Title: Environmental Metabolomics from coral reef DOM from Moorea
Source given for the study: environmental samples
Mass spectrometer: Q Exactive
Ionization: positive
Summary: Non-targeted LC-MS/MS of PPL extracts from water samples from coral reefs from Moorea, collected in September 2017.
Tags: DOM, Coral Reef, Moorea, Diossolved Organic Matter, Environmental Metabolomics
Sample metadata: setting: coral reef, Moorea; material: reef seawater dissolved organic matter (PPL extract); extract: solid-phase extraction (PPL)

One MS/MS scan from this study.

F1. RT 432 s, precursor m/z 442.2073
89.0599; 37 [C4H9O2+]
99.0441; 71 [C5H7O2+]
107.0493; 100 [C7H7O+]
117.0547; 35 [C5H9O3+]
124.0756; 42
213.0916; 60 [C14H13O2+]
287.1279; 29
329.1381; 30 [C19H21O5+]
347.1490; 44 [C19H23O6+]
375.1418; 41
375.1857; 28
379.1754; 34 [C20H27O7+]
393.1524; 43
407.1668; 44
Annotation: The ion is C21H32NO9+.
